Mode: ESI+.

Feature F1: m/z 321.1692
m=81.070;h=13 C6H9+, m=93.070;h=11 C7H9+, m=95.086;h=13 C7H11+, m=109.065;h=15 C7H9O+, m=119.086;h=19 C9H11+, m=123.081;h=13 C8H11O+ (loss of C10H14O4)
m=131.086;h=17 C10H11+ (loss of C8H14O5), m=133.101;h=16, m=135.080;h=13 C9H11O+ (loss of C9H14O4), m=145.101;h=20, m=157.101;h=20 C12H13+ (loss of C6H12O5), m=159.081;h=14 C11H11O+ (loss of C7H14O4)
m=159.117;h=17 C12H15+ (loss of C6H10O5), m=171.117;h=16 C13H15+ (loss of C5H10O5), m=173.096;h=17 C12H13O+ (loss of C6H12O4), m=173.133;h=14 C13H17+ (loss of C5H8O5), m=175.112;h=13 C12H15O+ (loss of C6H10O4), m=183.117;h=12 C14H15+ (loss of C4H10O5)
m=187.112;h=16 C13H15O+ (loss of C5H10O4), m=197.133;h=12 C15H17+ (loss of C3H8O5), m=201.091;h=12 C13H13O2+ (loss of C5H12O3), m=201.127;h=15 C14H17O+ (loss of C4H8O4), m=215.107;h=14 C14H15O2+ (loss of C4H10O3), m=215.144;h=16 C15H19O+ (loss of C3H6O4)
m=229.123;h=15 C15H17O2+ (loss of C3H8O3), m=229.158;h=20 C16H21O+ (loss of C2H4O4), m=243.138;h=16 C16H19O2+ (loss of C2H6O3), m=257.153;h=29 C17H21O2+ (loss of CH2O2 + H2O), m=261.112;h=14 C15H17O4+ (loss of C3H8O), m=261.148;h=22 C16H21O3+ (loss of C2H4O2)
m=275.164;h=34 C17H23O3+ (loss of CH2O2), m=285.149;h=25 C18H21O3+ (loss of 2 H2O), m=303.121;h=14, m=303.158;h=57 C18H23O4+ (loss of H2O), m=303.195;h=13, m=321.169;h=100 precursor
Assignment: C18H25O5+; most likely C18H24O5 as [M+H]+. No structure assigned. It comes off at 7.1 min.

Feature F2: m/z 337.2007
m=93.070;h=9 C7H9+, m=95.086;h=9 C7H11+, m=97.029;h=35 C5H5O2+, m=107.086;h=10 C8H11+, m=109.065;h=9 C7H9O+, m=119.086;h=11 C9H11+
m=123.081;h=9 C8H11O+, m=129.055;h=9 C6H9O3+, m=133.101;h=8, m=145.102;h=10, m=151.075;h=35 C9H11O2+ (loss of C10H18O3), m=157.102;h=8 C12H13+ (loss of C7H16O5)
m=159.117;h=9 C12H15+ (loss of C7H14O5), m=161.096;h=9 C11H13O+ (loss of C8H16O4), m=171.117;h=12 C13H15+ (loss of C6H14O5), m=173.096;h=8 C12H13O+ (loss of C7H16O4), m=173.133;h=9 C13H17+ (loss of C6H12O5), m=175.112;h=13 C12H15O+ (loss of C7H14O4)
m=177.091;h=8 C11H13O2+ (loss of C8H16O3), m=189.128;h=16 C13H17O+ (loss of C6H12O4), m=203.107;h=9 C13H15O2+ (loss of C6H14O3), m=207.138;h=19 C13H19O2+ (loss of C6H10O3), m=213.128;h=9, m=217.122;h=15 C14H17O2+ (loss of C5H12O3)
m=231.138;h=14 C15H19O2+ (loss of C4H10O3), m=235.133;h=97 C14H19O3+ (loss of C5H10O2), m=245.153;h=15 C16H21O2+ (loss of C3H8O3), m=259.133;h=9 C16H19O3+ (loss of C3H10O2), m=273.148;h=18 C17H21O3+ (loss of C2H8O2), m=277.143;h=9 C16H21O4+ (loss of C3H8O)
m=291.159;h=13 C17H23O4+ (loss of C2H6O), m=301.143;h=11, m=305.174;h=9 C18H25O4+ (loss of CH4O), m=319.154;h=23, m=319.191;h=10 C19H27O4+ (loss of H2O), m=337.201;h=100 precursor
Assignment: Composition C19H29O5+; not identified further. It comes off at 7.2 min.

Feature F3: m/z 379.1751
m=81.070;h=19 C6H9+, m=95.049;h=15 C6H7O+, m=95.086;h=26 C7H11+, m=107.086;h=23 C8H11+, m=119.086;h=17 C9H11+, m=121.101;h=17 C9H13+
m=131.085;h=19 C10H11+, m=133.101;h=18, m=135.080;h=16 C9H11O+, m=145.101;h=16, m=149.096;h=15 C10H13O+, m=157.101;h=20 C12H13+
m=159.117;h=16 C12H15+, m=163.112;h=17 C11H15O+, m=171.117;h=19 C13H15+, m=199.112;h=21 C14H15O+ (loss of C6H12O6), m=213.128;h=18 C15H17O+ (loss of C5H10O6), m=215.107;h=17 C14H15O2+ (loss of C6H12O5)
m=255.138;h=20 C17H19O2+ (loss of C3H8O5), m=259.133;h=18 C16H19O3+ (loss of C4H8O4), m=269.154;h=27 C18H21O2+ (loss of C2H6O5), m=271.169;h=16 C18H23O2+ (loss of C2H4O5), m=273.147;h=20, m=283.132;h=16 C18H19O3+ (loss of C2H8O4)
m=287.164;h=21 C18H23O3+ (loss of C2H4O4), m=297.148;h=21 C19H21O3+ (loss of CH6O4), m=301.143;h=27 C18H21O4+ (loss of C2H6O3), m=315.158;h=39 C19H23O4+ (loss of CH2O2 + H2O), m=317.176;h=18 C19H25O4+ (loss of CH2O3), m=319.153;h=24 C18H23O5+ (loss of C2H4O2)
m=333.170;h=31 C19H25O5+ (loss of CH2O2), m=343.154;h=25 C20H23O5+ (loss of 2 H2O), m=343.191;h=19, m=361.126;h=31, m=361.165;h=50 C20H25O6+ (loss of H2O), m=379.174;h=100 precursor
Assignment: C20H27O7+; most likely C20H26O7 as [M+H]+. No structure assigned. It comes off at 7.0 min.

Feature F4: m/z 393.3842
m=79.055;h=5 C6H7+, m=81.070;h=54 C6H9+, m=84.081;h=5 C5H10N+, m=86.097;h=4 C5H12N+, m=89.107;h=2, m=93.070;h=5 C7H9+
m=95.086;h=20 C7H11+, m=107.085;h=4 C8H11+, m=109.101;h=5 C8H13+, m=119.086;h=2, m=121.101;h=5 C9H13+, m=123.117;h=2
m=133.101;h=2, m=135.117;h=2, m=137.133;h=16 C10H17+, m=138.128;h=4 C9H16N+, m=140.143;h=18 C9H18N+, m=145.101;h=2
m=149.133;h=6 C11H17+, m=157.170;h=13 C9H21N2+, m=159.117;h=2, m=255.138;h=2, m=290.284;h=3 C20H36N+ (loss of C5H13NO), m=315.159;h=2
m=322.311;h=11 C21H40NO+ (loss of C4H9N), m=329.174;h=3, m=357.169;h=2, m=361.127;h=3, m=375.180;h=3, m=376.359;h=5 C25H46NO+ (loss of NH3)
m=393.384;h=100 precursor
Assignment: C25H49N2O+; most likely C25H48N2O as [M+H]+. No structure assigned. Class: Prenol lipids. It comes off at 7.2 min.

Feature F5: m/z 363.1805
m=81.070;h=15 C6H9+, m=93.070;h=14 C7H9+, m=95.049;h=12 C6H7O+, m=95.086;h=11 C7H11+, m=105.070;h=11 C8H9+, m=107.086;h=13 C8H11+
m=109.065;h=11 C7H9O+, m=119.086;h=16 C9H11+, m=121.102;h=11 C9H13+, m=123.081;h=12 C8H11O+, m=131.086;h=14 C10H11+, m=145.101;h=16
m=157.101;h=16 C12H13+, m=159.081;h=16 C11H11O+, m=161.096;h=12 C11H13O+, m=169.101;h=12 C13H13+ (loss of C7H14O6), m=171.117;h=19 C13H15+ (loss of C7H12O6), m=173.096;h=16 C12H13O+ (loss of C8H14O5)
m=183.117;h=12 C14H15+ (loss of C6H12O6), m=187.112;h=15 C13H15O+ (loss of C7H12O5), m=197.133;h=12 C15H17+ (loss of C5H10O6), m=201.091;h=10 C13H13O2+ (loss of C7H14O4), m=211.111;h=11 C15H15O+ (loss of C5H12O5), m=211.148;h=14 C16H19+ (loss of C4H8O6)
m=239.143;h=15 C17H19O+ (loss of C3H8O5), m=243.138;h=13 C16H19O2+ (loss of C4H8O4), m=257.155;h=17, m=271.169;h=23 C18H23O2+ (loss of C2H4O4), m=281.153;h=16 C19H21O2+ (loss of CH6O4), m=285.148;h=21 C18H21O3+ (loss of C2H6O3)
m=299.164;h=30 C19H23O3+ (loss of CH2O2 + H2O), m=303.159;h=18 C18H23O4+ (loss of C2H4O2), m=317.175;h=25 C19H25O4+ (loss of CH2O2), m=327.158;h=26 C20H23O4+ (loss of 2 H2O), m=345.171;h=40 C20H25O5+ (loss of H2O), m=363.179;h=100 precursor
Assignment: C20H27O6+; most likely C20H26O6 as [M+H]+. No structure assigned. It comes off at 7.1 min.

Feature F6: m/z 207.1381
m=81.070;h=7 C6H9+ (loss of C7H10O2), m=85.029;h=100 C4H5O2+ (loss of C9H14), m=85.065;h=7 C5H9O+ (loss of C8H10O), m=93.070;h=6 C7H9+ (loss of C6H10O2), m=95.086;h=7 C7H11+ (loss of C6H8O2), m=105.070;h=8 C8H9+ (loss of C5H10O2)
m=107.086;h=14 C8H11+ (loss of C5H8O2), m=109.065;h=13 C7H9O+ (loss of C6H10O), m=109.101;h=19 C8H13+ (loss of C5H6O2), m=119.086;h=15 C9H11+ (loss of C4H8O2), m=121.065;h=4 C8H9O+ (loss of C5H10O), m=121.101;h=11 C9H13+ (loss of C4H6O2)
m=123.081;h=13 C8H11O+ (loss of C5H8O), m=123.117;h=57 C9H15+ (loss of C4H4O2), m=125.060;h=4, m=131.086;h=5 C10H11+ (loss of C3H8O2), m=133.101;h=5, m=137.096;h=9 C9H13O+ (loss of C4H6O)
m=139.075;h=3, m=145.101;h=6, m=147.081;h=11 C10H11O+ (loss of C3H8O), m=147.117;h=23 C11H15+ (loss of C2H4O2), m=149.096;h=15 C10H13O+ (loss of C3H6O), m=151.076;h=20 C9H11O2+ (loss of C4H8)
m=161.096;h=4 C11H13O+ (loss of C2H6O), m=161.133;h=11 C12H17+ (loss of CH2O2), m=165.091;h=4 C10H13O2+ (loss of C3H6), m=165.127;h=17 C11H17O+ (loss of C2H2O), m=171.117;h=5 C13H15+ (loss of 2 H2O), m=174.104;h=3
m=179.143;h=8 C12H19O+ (loss of CO), m=189.092;h=3, m=189.127;h=29 C13H17O+ (loss of H2O), m=207.138;h=47 precursor
Assignment: Composition C13H19O2+; not identified further. It comes off at 7.2 min.

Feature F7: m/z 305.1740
m=81.070;h=7 C6H9+, m=93.070;h=6 C7H9+, m=95.049;h=4 C6H7O+, m=105.070;h=4, m=107.086;h=6 C8H11+ (loss of C10H14O4), m=109.065;h=69 C7H9O+ (loss of C11H16O3)
m=111.081;h=7 C7H11O+ (loss of C11H14O3), m=121.101;h=4, m=131.085;h=4, m=133.101;h=4, m=145.101;h=6, m=151.076;h=100 C9H11O2+ (loss of C9H14O2)
m=153.091;h=10 C9H13O2+ (loss of C9H12O2), m=157.101;h=5 C12H13+ (loss of C6H12O4), m=159.117;h=6 C12H15+ (loss of C6H10O4), m=161.097;h=3, m=171.117;h=5 C13H15+ (loss of C5H10O4), m=173.096;h=4 C12H13O+ (loss of C6H12O3)
m=173.133;h=4, m=185.096;h=4, m=185.132;h=4, m=187.112;h=4, m=199.111;h=5 C14H15O+ (loss of C4H10O3), m=201.128;h=4
m=203.107;h=4, m=213.127;h=4, m=227.143;h=4, m=241.158;h=5 C17H21O+ (loss of CH2O2 + H2O), m=245.116;h=4, m=245.154;h=8 C16H21O2+ (loss of C2H4O2)
m=259.132;h=5 C16H19O3+ (loss of C2H6O), m=259.169;h=7 C17H23O2+ (loss of CH2O2), m=263.164;h=23 C16H23O3+ (loss of C2H2O), m=287.128;h=7, m=287.164;h=14 C18H23O3+ (loss of H2O), m=305.174;h=29 precursor
Assignment: Composition C18H25O4+; not identified further. It comes off at 7.2 min.

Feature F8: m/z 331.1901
m=93.070;h=19 C7H9+, m=95.049;h=19 C6H7O+, m=95.086;h=15 C7H11+, m=107.086;h=23 C8H11+, m=109.065;h=17 C7H9O+, m=123.080;h=16 C8H11O+
m=131.086;h=17 C10H11+, m=133.101;h=14, m=135.044;h=24 C8H7O2+ (loss of C12H20O2), m=135.081;h=15 C9H11O+ (loss of C11H16O3), m=143.086;h=14 C11H11+ (loss of C9H16O4), m=145.101;h=16
m=151.075;h=28 C9H11O2+ (loss of C11H16O2), m=157.101;h=14 C12H13+ (loss of C8H14O4), m=159.117;h=15 C12H15+ (loss of C8H12O4), m=161.096;h=18 C11H13O+ (loss of C9H14O3), m=163.076;h=16 C10H11O2+ (loss of C10H16O2), m=163.112;h=40 C11H15O+ (loss of C9H12O3)
m=167.070;h=15 C9H11O3+ (loss of C11H16O), m=171.117;h=18 C13H15+ (loss of C7H12O4), m=175.076;h=18 C11H11O2+ (loss of C9H16O2), m=183.117;h=16 C14H15+ (loss of C6H12O4), m=197.133;h=14 C15H17+ (loss of C5H10O4), m=201.128;h=14 C14H17O+ (loss of C6H10O3)
m=205.123;h=16 C13H17O2+ (loss of C7H10O2), m=207.138;h=15 C13H19O2+ (loss of C7H8O2), m=211.113;h=15 C15H15O+ (loss of C5H12O3), m=223.133;h=21 C13H19O3+ (loss of C7H8O), m=225.128;h=17 C16H17O+ (loss of C4H10O3), m=229.122;h=33 C15H17O2+ (loss of C5H10O2)
m=243.138;h=15 C16H19O2+ (loss of C4H8O2), m=285.149;h=17 C18H21O3+ (loss of C2H6O), m=285.184;h=25 C19H25O2+ (loss of CH2O2), m=313.143;h=27, m=313.180;h=57 C20H25O3+ (loss of H2O), m=331.190;h=100 precursor
Assignment: Composition C20H27O4+; not identified further. It comes off at 7.3 min.

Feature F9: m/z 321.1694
m=81.070;h=28 C6H9+, m=91.054;h=34 C7H7+, m=93.070;h=19 C7H9+, m=95.085;h=20 C7H11+, m=105.070;h=37 C8H9+, m=107.086;h=21 C8H11+
m=117.070;h=39 C9H9+, m=119.085;h=39 C9H11+, m=121.101;h=20 C9H13+, m=129.070;h=28 C10H9+ (loss of C8H16O5), m=131.086;h=73 C10H11+ (loss of C8H14O5), m=133.101;h=44
m=143.086;h=33 C11H11+ (loss of C7H14O5), m=145.101;h=93, m=149.097;h=19 C10H13O+ (loss of C8H12O4), m=157.101;h=24 C12H13+ (loss of C6H12O5), m=159.117;h=33 C12H15+ (loss of C6H10O5), m=169.101;h=31 C13H13+ (loss of C5H12O5)
m=173.097;h=21 C12H13O+ (loss of C6H12O4), m=173.133;h=20 C13H17+ (loss of C5H8O5), m=183.117;h=27 C14H15+ (loss of C4H10O5), m=185.133;h=24 C14H17+ (loss of C4H8O5), m=187.112;h=19 C13H15O+ (loss of C5H10O4), m=187.148;h=69 C14H19+ (loss of C4H6O5)
m=201.128;h=22 C14H17O+ (loss of C4H8O4), m=201.164;h=26 C15H21+ (loss of C3H4O5), m=211.148;h=68 C16H19+ (loss of C2H6O5), m=229.159;h=84 C16H21O+ (loss of C2H4O4), m=247.169;h=21 C16H23O2+ (loss of C2H2O3), m=257.154;h=25 C17H21O2+ (loss of CH2O2 + H2O)
m=261.149;h=21 C16H21O3+ (loss of C2H4O2), m=275.164;h=26 C17H23O3+ (loss of CH2O2), m=285.149;h=25 C18H21O3+ (loss of 2 H2O), m=303.159;h=51 C18H23O4+ (loss of H2O), m=303.195;h=24, m=321.168;h=100 precursor
Assignment: Composition C18H25O5+; not identified further. It comes off at 7.2 min.

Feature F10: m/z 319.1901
m=79.054;h=44 C6H7+, m=81.070;h=66 C6H9+, m=91.054;h=100 C7H7+, m=93.070;h=53 C7H9+, m=95.085;h=32 C7H11+, m=105.070;h=55 C8H9+
m=107.049;h=32 C7H7O+, m=107.086;h=42 C8H11+, m=108.081;h=64, m=109.065;h=34 C7H9O+, m=119.086;h=59 C9H11+, m=121.065;h=40 C8H9O+ (loss of C11H18O3)
m=131.085;h=45 C10H11+ (loss of C9H16O4), m=133.101;h=52, m=135.081;h=36 C9H11O+ (loss of C10H16O3), m=143.086;h=42 C11H11+ (loss of C8H16O4), m=147.081;h=89 C10H11O+ (loss of C9H16O3), m=157.101;h=68 C12H13+ (loss of C7H14O4)
m=159.116;h=42 C12H15+ (loss of C7H12O4), m=161.096;h=55 C11H13O+ (loss of C8H14O3), m=171.117;h=49 C13H15+ (loss of C6H12O4), m=175.112;h=42 C12H15O+ (loss of C7H12O3), m=177.128;h=36 C12H17O+ (loss of C7H10O3), m=185.132;h=40 C14H17+ (loss of C5H10O4)
m=199.112;h=31 C14H15O+ (loss of C5H12O3), m=199.148;h=31 C15H19+ (loss of C4H8O4), m=203.107;h=39 C13H15O2+ (loss of C6H12O2), m=213.128;h=37 C15H17O+ (loss of C4H10O3), m=227.142;h=39 C16H19O+ (loss of C3H8O3), m=255.137;h=36 C17H19O2+ (loss of C2H8O2)
m=259.133;h=29 C16H19O3+ (loss of C3H8O), m=273.149;h=54 C17H21O3+ (loss of C2H6O), m=273.185;h=43 C18H25O2+ (loss of CH2O2), m=301.143;h=63, m=301.179;h=51 C19H25O3+ (loss of H2O), m=319.190;h=99 precursor
Assignment: Composition C19H27O4+; not identified further. It comes off at 7.3 min.

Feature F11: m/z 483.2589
m=79.054;h=16 C6H7+, m=81.070;h=23 C6H9+, m=85.029;h=11 C4H5O2+, m=91.054;h=29 C7H7+, m=93.070;h=13 C7H9+, m=95.086;h=21 C7H11+
m=105.070;h=29 C8H9+, m=107.086;h=16 C8H11+, m=117.070;h=33 C9H9+, m=119.086;h=36 C9H11+, m=121.101;h=17 C9H13+, m=129.070;h=18 C10H9+
m=131.086;h=76 C10H11+, m=133.101;h=36, m=135.081;h=11 C9H11O+, m=143.086;h=28 C11H11+, m=145.101;h=100, m=147.081;h=14 C10H11O+
m=149.096;h=13 C10H13O+, m=155.086;h=18 C12H11+, m=157.101;h=17 C12H13+, m=159.117;h=21 C12H15+, m=161.096;h=11 C11H13O+, m=169.101;h=28 C13H13+
m=171.117;h=11 C13H15+, m=173.097;h=11 C12H13O+, m=183.117;h=16 C14H15+, m=185.133;h=16 C14H17+, m=187.112;h=13 C13H15O+, m=187.149;h=37 C14H19+
m=201.164;h=31 C15H21+, m=211.148;h=62 C16H19+, m=229.159;h=78 C16H21O+, m=247.169;h=15 C16H23O2+, m=321.206;h=68 C19H29O4+ (loss of C6H10O5), m=447.348;h=11
Assignment: Composition C25H39O9+; not identified further. It comes off at 7.2 min.

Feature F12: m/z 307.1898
m=79.055;h=22 C6H7+, m=81.070;h=15 C6H9+, m=91.054;h=20 C7H7+, m=93.070;h=20 C7H9+, m=95.086;h=12 C7H11+, m=105.070;h=16 C8H9+
m=107.086;h=19 C8H11+, m=109.065;h=15 C7H9O+ (loss of C11H18O3), m=117.070;h=22 C9H9+ (loss of C9H18O4), m=119.086;h=19 C9H11+ (loss of C9H16O4), m=121.101;h=15 C9H13+ (loss of C9H14O4), m=123.081;h=18 C8H11O+ (loss of C10H16O3)
m=131.086;h=20 C10H11+ (loss of C8H16O4), m=133.101;h=15, m=135.080;h=18 C9H11O+ (loss of C9H16O3), m=135.117;h=15 C10H15+ (loss of C8H12O4), m=145.101;h=27, m=151.076;h=100 C9H11O2+ (loss of C9H16O2)
m=159.117;h=12 C12H15+ (loss of C6H12O4), m=163.112;h=11 C11H15O+ (loss of C7H12O3), m=171.117;h=10 C13H15+ (loss of C5H12O4), m=187.112;h=14 C13H15O+ (loss of C5H12O3), m=187.148;h=11 C14H19+ (loss of C4H8O4), m=189.128;h=33 C13H17O+ (loss of C5H10O3)
m=197.133;h=11 C15H17+ (loss of C3H10O4), m=207.138;h=42 C13H19O2+ (loss of C5H8O2), m=215.143;h=12 C15H19O+ (loss of C3H8O3), m=231.137;h=15 C15H19O2+ (loss of C3H8O2), m=233.117;h=16 C14H17O3+ (loss of C4H10O), m=247.169;h=12 C16H23O2+ (loss of C2H4O2)
m=249.149;h=11 C15H21O3+ (loss of C3H6O), m=261.185;h=11 C17H25O2+ (loss of CH2O2), m=271.170;h=10 C18H23O2+ (loss of 2 H2O), m=289.144;h=10, m=289.180;h=31 C18H25O3+ (loss of H2O), m=307.190;h=64 precursor
Assignment: Composition C18H27O4+; not identified further. It comes off at 7.1 min.

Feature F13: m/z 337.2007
m=93.070;h=9 C7H9+, m=95.086;h=7 C7H11+, m=97.028;h=32 C5H5O2+, m=107.085;h=7 C8H11+, m=119.086;h=8 C9H11+, m=121.101;h=7 C9H13+
m=123.081;h=9 C8H11O+, m=129.055;h=8 C6H9O3+, m=133.101;h=8, m=145.101;h=8, m=147.081;h=8 C10H11O+ (loss of C9H18O4), m=151.076;h=33 C9H11O2+ (loss of C10H18O3)
m=157.101;h=10 C12H13+ (loss of C7H16O5), m=159.117;h=7 C12H15+ (loss of C7H14O5), m=161.096;h=13 C11H13O+ (loss of C8H16O4), m=168.139;h=7, m=171.117;h=10 C13H15+ (loss of C6H14O5), m=175.112;h=10 C12H15O+ (loss of C7H14O4)
m=185.133;h=9 C14H17+ (loss of C5H12O5), m=189.127;h=16 C13H17O+ (loss of C6H12O4), m=199.148;h=7 C15H19+ (loss of C4H10O5), m=207.138;h=18 C13H19O2+ (loss of C6H10O3), m=213.127;h=9, m=217.122;h=13 C14H17O2+ (loss of C5H12O3)
m=231.138;h=9 C15H19O2+ (loss of C4H10O3), m=235.133;h=95 C14H19O3+ (loss of C5H10O2), m=245.155;h=12, m=259.133;h=10 C16H19O3+ (loss of C3H10O2), m=273.148;h=11 C17H21O3+ (loss of C2H8O2), m=291.159;h=12 C17H23O4+ (loss of C2H6O)
m=301.143;h=10, m=301.180;h=7 C19H25O3+ (loss of 2 H2O), m=305.175;h=9 C18H25O4+ (loss of CH4O), m=319.154;h=19, m=319.190;h=14 C19H27O4+ (loss of H2O), m=337.200;h=100 precursor
Assignment: Composition C19H29O5+; not identified further. It comes off at 7.3 min.

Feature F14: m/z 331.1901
m=83.049;h=21 C5H7O+, m=95.049;h=11 C6H7O+, m=95.086;h=12 C7H11+, m=105.070;h=13 C8H9+, m=109.029;h=14 C6H5O2+, m=109.065;h=12 C7H9O+
m=121.102;h=13 C9H13+, m=123.081;h=12 C8H11O+, m=131.086;h=14 C10H11+, m=147.080;h=17 C10H11O+ (loss of C10H16O3), m=157.101;h=17 C12H13+ (loss of C8H14O4), m=161.097;h=13 C11H13O+ (loss of C9H14O3)
m=161.133;h=16 C12H17+ (loss of C8H10O4), m=171.117;h=18 C13H15+ (loss of C7H12O4), m=173.133;h=12 C13H17+ (loss of C7H10O4), m=175.075;h=11 C11H11O2+ (loss of C9H16O2), m=175.112;h=19 C12H15O+ (loss of C8H12O3), m=185.132;h=16 C14H17+ (loss of C6H10O4)
m=187.112;h=13 C13H15O+ (loss of C7H12O3), m=201.128;h=19 C14H17O+ (loss of C6H10O3), m=203.106;h=13 C13H15O2+ (loss of C7H12O2), m=211.112;h=12 C15H15O+ (loss of C5H12O3), m=213.127;h=20 C15H17O+ (loss of C5H10O3), m=229.122;h=29 C15H17O2+ (loss of C5H10O2)
m=231.138;h=32 C15H19O2+ (loss of C5H8O2), m=239.143;h=13 C17H19O+ (loss of C3H8O3), m=257.118;h=12 C16H17O3+ (loss of C4H10O), m=267.138;h=12 C18H19O2+ (loss of C2H8O2), m=271.169;h=26 C18H23O2+ (loss of C2H4O2), m=273.147;h=16
m=285.148;h=18 C18H21O3+ (loss of C2H6O), m=285.185;h=35 C19H25O2+ (loss of CH2O2), m=295.169;h=12 C20H23O2+ (loss of 2 H2O), m=313.143;h=15, m=313.179;h=42 C20H25O3+ (loss of H2O), m=331.189;h=100 precursor
Assignment: Composition C20H27O4+; not identified further. It comes off at 7.1 min.

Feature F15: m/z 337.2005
m=81.070;h=4 C6H9+, m=97.028;h=34 C5H5O2+, m=107.085;h=6 C8H11+, m=109.065;h=5 C7H9O+, m=119.085;h=5 C9H11+, m=121.101;h=5 C9H13+
m=123.081;h=5 C8H11O+, m=129.055;h=8 C6H9O3+, m=133.101;h=5, m=135.080;h=5 C9H11O+, m=151.075;h=34 C9H11O2+ (loss of C10H18O3), m=157.100;h=5 C12H13+ (loss of C7H16O5)
m=159.117;h=5 C12H15+ (loss of C7H14O5), m=161.096;h=6 C11H13O+ (loss of C8H16O4), m=171.117;h=6 C13H15+ (loss of C6H14O5), m=175.112;h=9 C12H15O+ (loss of C7H14O4), m=185.132;h=6 C14H17+ (loss of C5H12O5), m=189.127;h=14 C13H17O+ (loss of C6H12O4)
m=191.143;h=5 C13H19O+ (loss of C6H10O4), m=203.106;h=5 C13H15O2+ (loss of C6H14O3), m=207.138;h=19 C13H19O2+ (loss of C6H10O3), m=213.128;h=7, m=217.123;h=8 C14H17O2+ (loss of C5H12O3), m=231.138;h=7 C15H19O2+ (loss of C4H10O3)
m=235.133;h=100 C14H19O3+ (loss of C5H10O2), m=245.153;h=8 C16H21O2+ (loss of C3H8O3), m=249.111;h=5, m=259.133;h=6 C16H19O3+ (loss of C3H10O2), m=273.148;h=8 C17H21O3+ (loss of C2H8O2), m=277.143;h=5 C16H21O4+ (loss of C3H8O)
m=291.159;h=7 C17H23O4+ (loss of C2H6O), m=301.143;h=5, m=305.174;h=10 C18H25O4+ (loss of CH4O), m=319.154;h=11, m=319.191;h=7 C19H27O4+ (loss of H2O), m=337.201;h=91 precursor
Assignment: Composition C19H29O5+; not identified further. It comes off at 7.1 min.

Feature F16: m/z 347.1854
m=81.070;h=10 C6H9+, m=91.054;h=8 C7H7+, m=93.070;h=9 C7H9+, m=95.086;h=11 C7H11+, m=105.070;h=10 C8H9+, m=107.086;h=13 C8H11+
m=109.065;h=8 C7H9O+, m=119.086;h=13 C9H11+, m=121.101;h=7 C9H13+, m=131.086;h=9 C10H11+, m=145.101;h=9, m=149.096;h=10 C10H13O+ (loss of C10H14O4)
m=157.101;h=13 C12H13+ (loss of C8H14O5), m=159.117;h=10 C12H15+ (loss of C8H12O5), m=171.118;h=12 C13H15+ (loss of C7H12O5), m=185.096;h=9 C13H13O+ (loss of C7H14O4), m=187.112;h=9 C13H15O+ (loss of C7H12O4), m=199.112;h=11 C14H15O+ (loss of C6H12O4)
m=203.107;h=8 C13H15O2+ (loss of C7H12O3), m=213.127;h=10 C15H17O+ (loss of C5H10O4), m=223.149;h=9 C17H19+ (loss of C3H8O5), m=231.138;h=7 C15H19O2+ (loss of C5H8O3), m=241.122;h=10 C16H17O2+ (loss of C4H10O3), m=255.138;h=9 C17H19O2+ (loss of C3H8O3)
m=255.174;h=8 C18H23O+ (loss of C2H4O4), m=269.153;h=10 C18H21O2+ (loss of C2H6O3), m=283.133;h=8 C18H19O3+ (loss of C2H8O2), m=283.169;h=17 C19H23O2+ (loss of CH2O2 + H2O), m=287.164;h=16 C18H23O3+ (loss of C2H4O2), m=301.143;h=12 C18H21O4+ (loss of C2H6O)
m=301.179;h=23 C19H25O3+ (loss of CH2O2), m=311.164;h=15 C20H23O3+ (loss of 2 H2O), m=315.124;h=8, m=329.138;h=14, m=329.174;h=37 C20H25O4+ (loss of H2O), m=347.184;h=100 precursor
Assignment: Composition C20H27O5+; not identified further. It comes off at 7.1 min.

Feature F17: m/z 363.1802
m=81.070;h=16 C6H9+, m=83.049;h=16 C5H7O+, m=93.070;h=16 C7H9+, m=95.086;h=16 C7H11+, m=107.085;h=19 C8H11+, m=109.065;h=15 C7H9O+
m=119.086;h=18 C9H11+, m=147.081;h=14 C10H11O+, m=151.075;h=14 C9H11O2+, m=157.101;h=23 C12H13+, m=159.117;h=21 C12H15+, m=161.096;h=23 C11H13O+
m=169.101;h=18 C13H13+ (loss of C7H14O6), m=171.117;h=18 C13H15+ (loss of C7H12O6), m=173.096;h=16 C12H13O+ (loss of C8H14O5), m=185.132;h=15 C14H17+ (loss of C6H10O6), m=187.112;h=15 C13H15O+ (loss of C7H12O5), m=197.096;h=15 C14H13O+ (loss of C6H14O5)
m=197.133;h=14 C15H17+ (loss of C5H10O6), m=211.112;h=15 C15H15O+ (loss of C5H12O5), m=211.148;h=16 C16H19+ (loss of C4H8O6), m=229.123;h=14 C15H17O2+ (loss of C5H10O4), m=239.144;h=22 C17H19O+ (loss of C3H8O5), m=243.138;h=16 C16H19O2+ (loss of C4H8O4)
m=253.158;h=14 C18H21O+ (loss of C2H6O5), m=257.154;h=22 C17H21O2+ (loss of C3H6O4), m=271.133;h=19 C17H19O3+ (loss of C3H8O3), m=271.169;h=29 C18H23O2+ (loss of C2H4O4), m=281.154;h=28 C19H21O2+ (loss of CH6O4), m=285.148;h=19 C18H21O3+ (loss of C2H6O3)
m=299.164;h=36 C19H23O3+ (loss of CH2O2 + H2O), m=303.159;h=21 C18H23O4+ (loss of C2H4O2), m=317.175;h=44 C19H25O4+ (loss of CH2O2), m=327.159;h=30 C20H23O4+ (loss of 2 H2O), m=345.170;h=52 C20H25O5+ (loss of H2O), m=363.180;h=100 precursor
Assignment: C20H27O6+; most likely C20H26O6 as [M+H]+. No structure assigned. It comes off at 7.0 min.

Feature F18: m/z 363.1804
m=81.070;h=12 C6H9+, m=91.054;h=13 C7H7+, m=93.070;h=13 C7H9+, m=107.086;h=12 C8H11+, m=109.065;h=14 C7H9O+, m=119.086;h=17 C9H11+
m=123.081;h=13 C8H11O+, m=133.101;h=12, m=143.086;h=13 C11H11+, m=145.101;h=15, m=151.076;h=12 C9H11O2+, m=157.101;h=14 C12H13+
m=159.117;h=12 C12H15+, m=161.096;h=12 C11H13O+, m=169.101;h=13 C13H13+ (loss of C7H14O6), m=173.096;h=13 C12H13O+ (loss of C8H14O5), m=183.117;h=14 C14H15+ (loss of C6H12O6), m=187.112;h=12 C13H15O+ (loss of C7H12O5)
m=197.133;h=13 C15H17+ (loss of C5H10O6), m=201.127;h=16 C14H17O+ (loss of C6H10O5), m=211.112;h=12 C15H15O+ (loss of C5H12O5), m=211.148;h=14 C16H19+ (loss of C4H8O6), m=229.123;h=13 C15H17O2+ (loss of C5H10O4), m=239.143;h=13 C17H19O+ (loss of C3H8O5)
m=257.153;h=18 C17H21O2+ (loss of C3H6O4), m=271.169;h=26 C18H23O2+ (loss of C2H4O4), m=281.154;h=14 C19H21O2+ (loss of CH6O4), m=285.148;h=15 C18H21O3+ (loss of C2H6O3), m=299.164;h=35 C19H23O3+ (loss of CH2O2 + H2O), m=303.121;h=22
m=303.159;h=22 C18H23O4+ (loss of C2H4O2), m=317.175;h=25 C19H25O4+ (loss of CH2O2), m=327.159;h=31 C20H23O4+ (loss of 2 H2O), m=345.170;h=38 C20H25O5+ (loss of H2O), m=345.208;h=13, m=363.180;h=100 precursor
Assignment: C20H27O6+; most likely C20H26O6 as [M+H]+. No structure assigned. It comes off at 7.2 min.

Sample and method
Source given for the study: environmental samples
MS platform: Q Exactive
Preparation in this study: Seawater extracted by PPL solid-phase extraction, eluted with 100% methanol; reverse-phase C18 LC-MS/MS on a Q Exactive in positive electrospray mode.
Latitude and longitude as deposited: 34.85 N, 121.56 W
Extract: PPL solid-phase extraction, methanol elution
Material: seawater dissolved organic matter
Method: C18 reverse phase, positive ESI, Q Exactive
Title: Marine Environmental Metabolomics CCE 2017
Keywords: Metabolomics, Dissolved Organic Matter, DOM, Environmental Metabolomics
